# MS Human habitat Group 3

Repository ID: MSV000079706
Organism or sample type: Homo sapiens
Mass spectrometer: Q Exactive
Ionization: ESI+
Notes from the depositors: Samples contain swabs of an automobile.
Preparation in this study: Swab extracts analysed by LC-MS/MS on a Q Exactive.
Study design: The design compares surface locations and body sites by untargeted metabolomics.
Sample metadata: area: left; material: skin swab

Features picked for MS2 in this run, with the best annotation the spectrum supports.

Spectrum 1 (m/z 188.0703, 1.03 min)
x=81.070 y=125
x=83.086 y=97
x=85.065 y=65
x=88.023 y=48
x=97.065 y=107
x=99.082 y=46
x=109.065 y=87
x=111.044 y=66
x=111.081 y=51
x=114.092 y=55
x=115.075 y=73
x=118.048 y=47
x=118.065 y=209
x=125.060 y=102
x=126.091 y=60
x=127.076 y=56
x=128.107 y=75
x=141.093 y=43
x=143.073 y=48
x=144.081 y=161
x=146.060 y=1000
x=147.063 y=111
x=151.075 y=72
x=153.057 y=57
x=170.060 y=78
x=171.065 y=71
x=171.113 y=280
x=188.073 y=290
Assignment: Ion formula C11H10NO2+; adduct and structure open. (p = 1.00).
Peak formulas, by exact mass: 188.073 C11H10NO2+ (precursor); 170.060 C11H8NO+; 146.060 C9H8NO+; 144.081 C10H10N+; 118.065 C8H8N+; 111.044 C6H7O2+

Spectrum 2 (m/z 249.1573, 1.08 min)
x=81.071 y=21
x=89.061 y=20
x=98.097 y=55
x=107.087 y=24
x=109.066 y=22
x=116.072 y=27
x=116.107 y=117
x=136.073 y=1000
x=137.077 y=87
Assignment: Ion formula C12H22N2NaO2+; adduct and structure open. (p = 0.96).
Peak formulas, by exact mass: 136.073 C6H11NNaO+; 116.107 C6H14NO+; 98.097 C6H12N+

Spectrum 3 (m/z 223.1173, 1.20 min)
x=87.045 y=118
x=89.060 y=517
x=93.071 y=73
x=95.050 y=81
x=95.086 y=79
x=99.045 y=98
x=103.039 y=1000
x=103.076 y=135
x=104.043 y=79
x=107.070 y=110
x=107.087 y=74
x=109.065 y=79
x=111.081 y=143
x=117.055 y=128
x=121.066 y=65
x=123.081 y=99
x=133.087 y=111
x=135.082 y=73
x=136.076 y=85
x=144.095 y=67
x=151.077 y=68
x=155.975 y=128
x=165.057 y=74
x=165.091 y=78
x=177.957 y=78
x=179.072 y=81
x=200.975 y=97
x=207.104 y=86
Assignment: C9H19O6+; most likely C9H18O6 as [M+H]+. No structure assigned. (p = 0.97).
Peak formulas, by exact mass: 123.081 C8H11O+; 117.055 C5H9O3+; 111.081 C7H11O+; 109.065 C7H9O+; 107.070 C4H11O3+; 103.076 C5H11O2+; 103.039 C4H7O3+; 99.045 C5H7O2+; 95.086 C7H11+; 95.050 C6H7O+; 89.060 C4H9O2+; 87.045 C4H7O2+

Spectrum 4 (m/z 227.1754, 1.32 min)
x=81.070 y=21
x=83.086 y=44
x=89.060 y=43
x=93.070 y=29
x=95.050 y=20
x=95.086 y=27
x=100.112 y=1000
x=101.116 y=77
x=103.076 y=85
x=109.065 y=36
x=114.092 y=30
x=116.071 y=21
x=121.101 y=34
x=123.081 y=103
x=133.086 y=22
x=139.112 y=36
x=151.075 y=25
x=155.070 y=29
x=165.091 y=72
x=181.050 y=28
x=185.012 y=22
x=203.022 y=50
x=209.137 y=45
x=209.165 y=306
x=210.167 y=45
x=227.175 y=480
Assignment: Ion formula C12H23N2O2+; adduct and structure open. (p = 0.98).
Peak formulas, by exact mass: 227.175 C12H23N2O2+ (precursor); 209.165 C12H21N2O+; 123.081 C8H11O+; 103.076 C5H11O2+; 100.112 C6H14N+; 83.086 C6H11+

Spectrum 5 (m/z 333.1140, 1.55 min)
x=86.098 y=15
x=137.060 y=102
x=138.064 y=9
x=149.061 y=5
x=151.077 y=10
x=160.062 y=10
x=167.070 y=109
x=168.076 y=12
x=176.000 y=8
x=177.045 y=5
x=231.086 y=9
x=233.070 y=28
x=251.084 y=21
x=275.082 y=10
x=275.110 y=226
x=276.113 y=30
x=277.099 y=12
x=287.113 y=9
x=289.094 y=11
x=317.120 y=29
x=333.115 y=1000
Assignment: Not annotated.

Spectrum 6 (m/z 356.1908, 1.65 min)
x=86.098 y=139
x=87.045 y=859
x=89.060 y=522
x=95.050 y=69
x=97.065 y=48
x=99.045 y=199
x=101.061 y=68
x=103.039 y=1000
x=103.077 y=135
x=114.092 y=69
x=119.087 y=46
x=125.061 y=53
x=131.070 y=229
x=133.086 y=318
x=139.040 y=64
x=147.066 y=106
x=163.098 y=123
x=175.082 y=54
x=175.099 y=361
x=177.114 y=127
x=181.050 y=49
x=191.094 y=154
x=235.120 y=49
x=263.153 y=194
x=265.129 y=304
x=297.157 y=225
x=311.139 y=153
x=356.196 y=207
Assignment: Ion formula C14H30NO9+; adduct and structure open. (p = 0.96).
Peak formulas, by exact mass: 356.196 C14H30NO9+ (precursor); 265.129 C11H21O7+; 191.094 C11H13NO2+•; 181.050 C9H9O4+; 175.099 C11H13NO+•; 147.066 C6H11O4+; 139.040 C7H7O3+; 131.070 C6H11O3+; 103.039 C4H7O3+; 101.061 C5H9O2+; 97.065 C6H9O+; 95.050 C6H7O+; 89.060 C4H9O2+; 87.045 C4H7O2+

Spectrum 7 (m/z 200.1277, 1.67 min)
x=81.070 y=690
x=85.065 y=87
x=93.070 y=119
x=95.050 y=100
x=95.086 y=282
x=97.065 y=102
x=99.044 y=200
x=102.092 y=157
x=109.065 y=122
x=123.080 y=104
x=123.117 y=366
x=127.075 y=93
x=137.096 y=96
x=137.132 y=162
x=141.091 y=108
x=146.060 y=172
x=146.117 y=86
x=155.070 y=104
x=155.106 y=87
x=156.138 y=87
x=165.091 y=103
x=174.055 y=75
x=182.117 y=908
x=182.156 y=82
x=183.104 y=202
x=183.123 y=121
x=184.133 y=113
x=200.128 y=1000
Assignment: Ion formula C10H18NO3+; adduct and structure open. (p = 1.00).
Peak formulas, by exact mass: 200.128 C10H18NO3+ (precursor); 182.117 C10H16NO2+; 165.091 C10H13O2+; 156.138 C9H18NO+; 155.106 C9H15O2+; 155.070 C8H11O3+; 141.091 C8H13O2+; 137.096 C9H13O+; 127.075 C7H11O2+; 123.117 C9H15+; 123.080 C8H11O+; 109.065 C7H9O+; 99.044 C5H7O2+; 97.065 C6H9O+; 95.086 C7H11+; 95.050 C6H7O+; 93.070 C7H9+; 85.065 C5H9O+; 81.070 C6H9+

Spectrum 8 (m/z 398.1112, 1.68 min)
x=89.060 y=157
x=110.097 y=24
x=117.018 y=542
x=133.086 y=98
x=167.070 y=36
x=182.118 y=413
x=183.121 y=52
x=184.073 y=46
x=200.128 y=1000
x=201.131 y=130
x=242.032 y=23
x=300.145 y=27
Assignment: Precursor ion composition C14H24NO10S+; no structure assigned.
Peak formulas, by exact mass: 200.128 C10H18NO3+; 182.118 C10H16NO2+; 117.018 C4H5O4+; 89.060 C4H9O2+

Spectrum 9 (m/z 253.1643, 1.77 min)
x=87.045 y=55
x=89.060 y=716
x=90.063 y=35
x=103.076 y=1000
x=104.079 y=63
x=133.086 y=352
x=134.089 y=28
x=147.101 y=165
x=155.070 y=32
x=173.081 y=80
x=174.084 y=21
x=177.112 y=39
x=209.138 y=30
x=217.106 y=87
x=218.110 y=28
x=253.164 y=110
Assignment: Ion formula C11H25O6+; adduct and structure open. (p = 1.00).
Peak formulas, by exact mass: 253.164 C11H25O6+ (precursor); 173.081 C8H13O4+; 147.101 C7H15O3+; 103.076 C5H11O2+; 89.060 C4H9O2+; 87.045 C4H7O2+

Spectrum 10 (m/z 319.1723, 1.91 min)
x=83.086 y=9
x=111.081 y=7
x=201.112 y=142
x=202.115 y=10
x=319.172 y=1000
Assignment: C13H28NaO7+; most likely C13H28O7 as [M+Na]+. No structure assigned. This ion alone may not settle the call. (p = 0.92).
Peak formulas, by exact mass: 319.172 C13H28NaO7+ (precursor); 201.112 C10H17O4+; 111.081 C7H11O+; 83.086 C6H11+

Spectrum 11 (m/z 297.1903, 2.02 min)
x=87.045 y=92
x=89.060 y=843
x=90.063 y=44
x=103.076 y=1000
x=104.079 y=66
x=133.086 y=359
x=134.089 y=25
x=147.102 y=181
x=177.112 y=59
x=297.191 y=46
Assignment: Ion formula C13H29O7+; adduct and structure open. Class: Organooxygen compounds. (p = 1.00).
Peak formulas, by exact mass: 297.191 C13H29O7+ (precursor); 147.102 C7H15O3+; 103.076 C5H11O2+; 89.060 C4H9O2+; 87.045 C4H7O2+

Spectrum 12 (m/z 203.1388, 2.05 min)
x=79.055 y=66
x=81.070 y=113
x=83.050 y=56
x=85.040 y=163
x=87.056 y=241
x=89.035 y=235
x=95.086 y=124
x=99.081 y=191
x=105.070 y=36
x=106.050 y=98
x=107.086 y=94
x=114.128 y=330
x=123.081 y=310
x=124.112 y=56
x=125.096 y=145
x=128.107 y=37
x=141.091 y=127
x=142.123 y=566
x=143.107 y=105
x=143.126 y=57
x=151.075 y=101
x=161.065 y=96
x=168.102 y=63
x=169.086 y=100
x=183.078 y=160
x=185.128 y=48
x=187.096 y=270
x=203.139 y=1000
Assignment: Ion formula C9H19N2O3+; adduct and structure open. (p = 0.99).
Peak formulas, by exact mass: 203.139 C9H19N2O3+ (precursor); 185.128 C9H17N2O2+; 168.102 C9H14NO2+; 143.107 C8H15O2+; 142.123 C8H16NO+; 141.091 C8H13O2+; 128.107 C7H14NO+; 125.096 C8H13O+; 124.112 C8H14N+; 123.081 C8H11O+; 114.128 C7H16N+; 107.086 C8H11+; 106.050 C3H8NO3+; 105.070 C8H9+; 99.081 C6H11O+; 95.086 C7H11+; 89.035 C2H5N2O2+; 87.056 C3H7N2O+; 85.040 C3H5N2O+; 83.050 C5H7O+; 81.070 C6H9+; 79.055 C6H7+

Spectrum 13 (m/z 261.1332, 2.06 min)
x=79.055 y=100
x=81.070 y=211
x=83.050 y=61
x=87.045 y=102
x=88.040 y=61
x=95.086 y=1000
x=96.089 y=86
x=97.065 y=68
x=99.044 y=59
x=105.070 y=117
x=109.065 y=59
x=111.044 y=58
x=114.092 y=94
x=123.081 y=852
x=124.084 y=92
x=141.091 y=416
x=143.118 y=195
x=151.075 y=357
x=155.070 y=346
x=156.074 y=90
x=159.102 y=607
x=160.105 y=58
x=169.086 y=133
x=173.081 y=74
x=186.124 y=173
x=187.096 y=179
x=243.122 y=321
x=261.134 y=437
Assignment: Best ion formula, uncertain: C12H21O6+. (p = 0.63).
Peak formulas, by exact mass: 261.134 C12H21O6+ (precursor); 243.122 C12H19O5+; 187.096 C9H15O4+; 173.081 C8H13O4+; 169.086 C9H13O3+; 159.102 C8H15O3+; 155.070 C8H11O3+; 151.075 C9H11O2+; 141.091 C8H13O2+; 123.081 C8H11O+; 111.044 C6H7O2+; 109.065 C7H9O+; 105.070 C8H9+; 99.044 C5H7O2+; 97.065 C6H9O+; 95.086 C7H11+; 87.045 C4H7O2+; 83.050 C5H7O+; 81.070 C6H9+; 79.055 C6H7+

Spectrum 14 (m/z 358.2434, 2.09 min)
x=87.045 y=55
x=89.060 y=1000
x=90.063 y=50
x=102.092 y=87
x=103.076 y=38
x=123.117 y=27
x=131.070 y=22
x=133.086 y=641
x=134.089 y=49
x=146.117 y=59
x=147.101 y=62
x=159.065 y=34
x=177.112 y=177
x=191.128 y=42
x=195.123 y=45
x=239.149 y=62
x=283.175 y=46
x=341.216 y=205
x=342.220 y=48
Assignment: C15H36NO8+; most likely C15H32O8 as [M+NH4]+. No structure assigned. (p = 0.98).
Peak formulas, by exact mass: 283.175 C12H27O7+; 239.149 C10H23O6+; 195.123 C8H19O5+; 191.128 C9H19O4+; 147.101 C7H15O3+; 89.060 C4H9O2+; 87.045 C4H7O2+
Ranked candidates for C15H32O8 [M+NH4]+: COCCOCCOCCOCCOCCOCCOCCO, p=0.30; OCCCOCCOCCOCCOCCOCCOCCO, p=0.19; CC(O)COCCOCCOCCOCCOCCOCCO, p=0.17; CC(CO)OCCOCCOCCOCCOCCOCCO (in silico), p=0.03; other, p=0.31

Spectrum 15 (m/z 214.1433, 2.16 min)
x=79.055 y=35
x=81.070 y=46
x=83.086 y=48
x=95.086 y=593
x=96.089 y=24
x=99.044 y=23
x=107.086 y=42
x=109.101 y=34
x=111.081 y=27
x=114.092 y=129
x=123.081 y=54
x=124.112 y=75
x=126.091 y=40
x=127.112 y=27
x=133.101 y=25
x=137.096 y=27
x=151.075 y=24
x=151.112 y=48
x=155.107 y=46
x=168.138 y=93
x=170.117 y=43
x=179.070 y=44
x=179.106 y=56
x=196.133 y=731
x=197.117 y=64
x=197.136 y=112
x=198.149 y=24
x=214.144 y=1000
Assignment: Ion formula C11H20NO3+; adduct and structure open. (p = 1.00).
Peak formulas, by exact mass: 214.144 C11H20NO3+ (precursor); 197.117 C11H17O3+; 196.133 C11H18NO2+; 179.106 C11H15O2+; 170.117 C9H16NO2+; 168.138 C10H18NO+; 155.107 C9H15O2+; 151.112 C10H15O+; 126.091 C7H12NO+; 124.112 C8H14N+; 123.081 C8H11O+; 114.092 C6H12NO+; 109.101 C8H13+; 107.086 C8H11+; 95.086 C7H11+; 83.086 C6H11+; 81.070 C6H9+; 79.055 C6H7+

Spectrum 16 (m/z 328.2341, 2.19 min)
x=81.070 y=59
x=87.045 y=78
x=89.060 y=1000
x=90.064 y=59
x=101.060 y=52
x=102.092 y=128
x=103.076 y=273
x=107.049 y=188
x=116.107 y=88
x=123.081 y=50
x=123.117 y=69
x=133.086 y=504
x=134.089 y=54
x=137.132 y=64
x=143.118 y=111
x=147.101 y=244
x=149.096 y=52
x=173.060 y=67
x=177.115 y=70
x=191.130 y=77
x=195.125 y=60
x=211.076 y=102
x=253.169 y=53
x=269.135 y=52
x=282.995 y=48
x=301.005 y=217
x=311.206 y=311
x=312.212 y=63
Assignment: C14H34NO7+; most likely C14H30O7 as [M+NH4]+. No structure assigned. (p = 0.94).
Peak formulas, by exact mass: 311.206 C14H31O7+; 149.096 C10H13O+; 147.101 C7H15O3+; 137.132 C10H17+; 123.117 C9H15+; 123.081 C8H11O+; 107.049 C7H7O+; 103.076 C5H11O2+; 101.060 C5H9O2+; 89.060 C4H9O2+; 87.045 C4H7O2+; 81.070 C6H9+
Ranked candidates for C14H30O7 [M+NH4]+: OCCCOCCOCCOCCOCCOCCCO, p=0.10; OCCCOCCCOCCOCCOCCOCCO (in silico), p=0.05; CC(O)COC(C)COCCOCCOCCOCCO (in silico), p=0.04; other, p=0.81

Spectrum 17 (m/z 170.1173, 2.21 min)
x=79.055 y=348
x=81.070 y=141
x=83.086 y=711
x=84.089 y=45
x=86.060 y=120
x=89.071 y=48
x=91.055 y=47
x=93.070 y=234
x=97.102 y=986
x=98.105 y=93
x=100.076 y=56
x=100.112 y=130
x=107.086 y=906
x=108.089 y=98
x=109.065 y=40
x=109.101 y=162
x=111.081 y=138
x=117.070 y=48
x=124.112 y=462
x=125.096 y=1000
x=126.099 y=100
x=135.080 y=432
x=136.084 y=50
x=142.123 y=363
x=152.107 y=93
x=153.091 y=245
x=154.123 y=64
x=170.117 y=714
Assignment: Ion formula C9H16NO2+; adduct and structure open. (p = 1.00).
Peak formulas, by exact mass: 170.117 C9H16NO2+ (precursor); 153.091 C9H13O2+; 152.107 C9H14NO+; 142.123 C8H16NO+; 135.080 C9H11O+; 125.096 C8H13O+; 124.112 C8H14N+; 117.070 C9H9+; 111.081 C7H11O+; 109.101 C8H13+; 109.065 C7H9O+; 107.086 C8H11+; 100.112 C6H14N+; 100.076 C5H10NO+; 97.102 C7H13+; 93.070 C7H9+; 91.055 C7H7+; 86.060 C4H8NO+; 83.086 C6H11+; 81.070 C6H9+; 79.055 C6H7+

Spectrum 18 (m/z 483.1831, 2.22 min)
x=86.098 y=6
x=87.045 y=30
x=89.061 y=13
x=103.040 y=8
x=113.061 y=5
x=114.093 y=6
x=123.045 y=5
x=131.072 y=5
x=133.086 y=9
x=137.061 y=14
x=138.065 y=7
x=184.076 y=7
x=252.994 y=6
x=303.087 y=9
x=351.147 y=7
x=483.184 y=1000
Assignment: Unassigned.

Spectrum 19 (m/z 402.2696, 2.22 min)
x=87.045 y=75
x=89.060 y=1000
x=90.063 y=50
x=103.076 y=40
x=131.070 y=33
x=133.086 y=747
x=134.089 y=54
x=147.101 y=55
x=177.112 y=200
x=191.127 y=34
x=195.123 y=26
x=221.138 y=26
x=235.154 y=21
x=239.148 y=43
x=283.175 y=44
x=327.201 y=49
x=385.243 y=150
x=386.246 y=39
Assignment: C17H40NO9+; most likely C17H36O9 as [M+NH4]+. No structure assigned. (p = 0.96).
Peak formulas, by exact mass: 385.243 C17H37O9+; 327.201 C14H31O8+; 283.175 C12H27O7+; 147.101 C7H15O3+; 103.076 C5H11O2+; 89.060 C4H9O2+; 87.045 C4H7O2+
Ranked candidates for C17H36O9 [M+NH4]+: COCCOCCOCCOCCOCCOCCOCCOCCO, p=0.23; OCCOCCOCCOCCCOCCOCCOCCOCCO (in silico), p=0.06; OCCOCCOCCCOCCOCCOCCOCCOCCO (in silico), p=0.03; other, p=0.68

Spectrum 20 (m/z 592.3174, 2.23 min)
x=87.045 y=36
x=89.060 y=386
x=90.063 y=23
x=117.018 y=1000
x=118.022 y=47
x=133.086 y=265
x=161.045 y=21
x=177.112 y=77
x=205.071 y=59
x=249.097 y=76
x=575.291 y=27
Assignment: C24H50NO15+; most likely C24H46O15 as [M+NH4]+. No structure assigned. Class: Carboxylic acids and derivatives. (p = 0.98).
Peak formulas, by exact mass: 249.097 C10H17O7+; 205.071 C8H13O6+; 117.018 C4H5O4+; 89.060 C4H9O2+
Ranked candidates for C24H46O15 [M+NH4]+: O=C(O)C(=O)OCCOCCOCCOCCOCCOCCOCCOCCOCCOCCOCCO (in silico), p=0.19; OCCOCCOCCOCCOCCOCCOCCOCCOCCOCCOCCOC12OC1(O)O2, p=0.04; other, p=0.77
